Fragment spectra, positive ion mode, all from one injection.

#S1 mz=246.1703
peaks = [(99.0440, 10000, "C5H7O2+"), (211.1329, 7861, "C12H19O3+ (loss of H2O + NH3)"), (95.0492, 6982, "C6H7O+"), (153.0910, 6836, "C9H13O2+ (loss of C3H11NO2)"), (169.1223, 5933, "C10H17O2+ (loss of C2H7NO2)"), (109.0648, 3792, "C7H9O+"), (151.1118, 3464, "C10H15O+ (loss of C2H9NO3)"), (135.0804, 1743), (193.1223, 1058, "C12H17O2+ (loss of 2 H2O + NH3)"), (133.1011, 939), (229.1435, 905, "C12H21O4+ (loss of NH3)"), (95.0855, 821, "C7H11+"), (175.1117, 626, "C12H15O+ (loss of H9NO3)"), (93.0700, 603, "C7H9+"), (111.0804, 369), (107.0855, 278), (109.1011, 260)]
Best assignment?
Ion formula C12H24NO4+; adduct and structure open. It comes off at 3.6 min.

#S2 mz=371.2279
peaks = [(89.0599, 10000, "C4H9O2+"), (133.0860, 5610), (177.1123, 1355, "C8H17O4+"), (371.2275, 467, "C16H35O9+ (precursor)"), (87.0442, 425, "C4H7O2+")]
Which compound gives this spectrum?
Ion formula C16H35O9+; adduct and structure open. Likely class: Organooxygen compounds. It comes off at 3.6 min.

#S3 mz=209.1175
peaks = [(151.0755, 10000, "C9H11O2+ (loss of C3H6O)"), (109.0649, 9751, "C7H9O+"), (149.0963, 9087), (209.1167, 5688, "C12H17O3+ (precursor)"), (191.1052, 4343), (125.0599, 4104, "C7H9O2+ (loss of C5H8O)"), (107.0856, 4094, "C8H11+"), (163.1117, 3418, "C11H15O+ (loss of CH2O2)"), (145.1013, 3403, "C11H13+ (loss of CH2O2 + H2O)"), (135.0806, 3213), (131.0856, 2981, "C10H11+ (loss of C2H6O3)"), (93.0700, 2935, "C7H9+"), (163.0754, 2803, "C10H11O2+ (loss of C2H6O)"), (121.1013, 2629), (191.0699, 2462), (123.0805, 2451), (105.0700, 2228, "C8H9+"), (97.0649, 2217, "C6H9O+"), (99.0441, 2203, "C5H7O2+"), (167.1068, 2175, "C10H15O2+ (loss of C2H2O)"), (149.0599, 2122, "C9H9O2+ (loss of C3H8O)"), (121.0649, 2102, "C8H9O+ (loss of C4H8O2)")]
Which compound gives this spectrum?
Ion formula C12H17O3+; adduct and structure open. It comes off at 3.7 min.

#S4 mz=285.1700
peaks = [(209.1174, 10000, "C12H17O3+ (loss of C3H8O2)"), (249.1487, 7148, "C15H21O3+ (loss of 2 H2O)"), (191.1068, 3762, "C12H15O2+ (loss of C3H10O3)"), (189.1274, 2969, "C13H17O+ (loss of C2H8O4)"), (123.0805, 2917), (99.0442, 2700, "C5H7O2+"), (231.1382, 2673, "C15H19O2+ (loss of 3 H2O)"), (167.1068, 2615, "C10H15O2+"), (121.1013, 2380), (267.1591, 2344, "C15H23O4+ (loss of H2O)"), (149.0962, 2263), (207.1382, 2173, "C13H19O2+ (loss of C2H6O3)"), (125.0598, 2026, "C7H9O2+"), (111.0806, 1927, "C7H11O+"), (101.0598, 1813, "C5H9O2+"), (109.0649, 1483, "C7H9O+"), (171.1169, 1376, "C13H15+"), (139.0755, 1306, "C8H11O2+"), (141.0910, 1298, "C8H13O2+"), (93.0701, 1296, "C7H9+"), (135.0805, 1276), (163.1118, 1244, "C11H15O+")]
What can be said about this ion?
Ion formula C15H25O5+; adduct and structure open. It comes off at 3.7 min.

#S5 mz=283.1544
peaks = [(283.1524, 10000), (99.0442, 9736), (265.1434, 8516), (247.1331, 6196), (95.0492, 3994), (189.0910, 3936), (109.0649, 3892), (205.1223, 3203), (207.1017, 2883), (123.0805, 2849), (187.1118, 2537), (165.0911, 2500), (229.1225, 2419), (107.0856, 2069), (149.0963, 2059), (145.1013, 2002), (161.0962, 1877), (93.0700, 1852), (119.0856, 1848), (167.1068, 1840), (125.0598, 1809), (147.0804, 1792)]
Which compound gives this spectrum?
No confident match or formula. It comes off at 3.7 min.

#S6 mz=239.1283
peaks = [(111.0805, 10000, "C7H11O+"), (99.0441, 2568, "C5H7O2+"), (239.1252, 2522, "C13H19O4+ (precursor)"), (161.0962, 1868, "C11H13O+ (loss of C2H6O3)"), (203.1067, 1750, "C13H15O2+ (loss of 2 H2O)"), (109.0649, 1707, "C7H9O+"), (221.1170, 1665, "C13H17O3+ (loss of H2O)"), (133.1012, 1371), (221.1524, 1342), (135.0805, 1204), (175.1119, 1202, "C12H15O+ (loss of CH2O2 + H2O)"), (95.0492, 1162, "C6H7O+"), (179.1065, 1159, "C11H15O2+ (loss of C2H4O2)"), (123.0805, 1022), (119.0857, 998, "C9H11+"), (93.0700, 939, "C7H9+"), (163.1119, 867, "C11H15O+ (loss of C2H4O3)"), (121.0649, 803, "C8H9O+"), (105.0700, 793, "C8H9+"), (193.1219, 765, "C12H17O2+ (loss of CH2O2)"), (107.0856, 740, "C8H11+"), (163.0754, 732, "C10H11O2+ (loss of C3H8O2)")]
Annotation?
Likely formula C13H18O4 ([M+H]+, ion C13H19O4+). It comes off at 3.7 min.

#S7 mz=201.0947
peaks = [(125.0421, 10000, "C7H9S+ (loss of C3H8O2)"), (107.0857, 3740, "C8H11+ (loss of C2H6O2S)"), (131.0857, 2798, "C10H11+ (loss of H6O2S)"), (201.0944, 2445, "C10H17O2S+ (precursor)"), (149.0963, 2235), (93.0701, 1785, "C7H9+"), (165.0735, 1697, "C10H13S+ (loss of 2 H2O)"), (91.0544, 1516, "C7H7+"), (133.1013, 1418), (113.0421, 949, "C6H9S+ (loss of C4H8O2)"), (183.0841, 703, "C10H15OS+ (loss of H2O)"), (151.1119, 542, "C10H15O+ (loss of H2OS)"), (79.0545, 540, "C6H7+"), (99.0442, 520, "C5H7O2+"), (81.0702, 517, "C6H9+"), (85.0650, 512, "C5H9O+"), (123.0806, 505), (89.0058, 495, "C3H5OS+"), (105.0701, 474, "C8H9+ (loss of C2H8O2S)"), (97.0108, 431, "C5H5S+"), (95.0857, 410, "C7H11+"), (183.1018, 407)]
What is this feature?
Ion formula C10H17O2S+; adduct and structure open. It comes off at 3.7 min.

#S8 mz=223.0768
peaks = [(103.0755, 10000, "C5H11O2+"), (223.0759, 1052, "C10H16NaO2S+ (precursor)"), (205.1218, 912), (163.1118, 745), (123.0806, 643), (135.0806, 603), (95.0492, 570, "C6H7O+"), (163.0752, 556), (149.0600, 532), (149.0964, 528), (163.0870, 524), (107.0856, 508, "C8H11+"), (109.0649, 493, "C7H9O+"), (205.0851, 492), (145.1013, 489), (187.1120, 483), (165.0912, 481, "C10H13O2+ (loss of H3NaS)"), (121.0649, 445, "C8H9O+"), (177.0907, 442), (159.1170, 419), (99.0442, 404, "C5H7O2+"), (147.1017, 400)]
Best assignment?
Ion formula C10H16NaO2S+; adduct and structure open. This ion alone may not settle the call. It comes off at 3.8 min.

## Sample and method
Source given for the study: environmental samples
MS platform: Q Exactive
Preparation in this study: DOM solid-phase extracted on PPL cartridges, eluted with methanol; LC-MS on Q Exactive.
Extract: PPL solid-phase extraction, methanol
Setting: water depth 25 m
Material: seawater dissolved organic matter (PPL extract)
Project: DOM - Patagonia Fjord
Keywords: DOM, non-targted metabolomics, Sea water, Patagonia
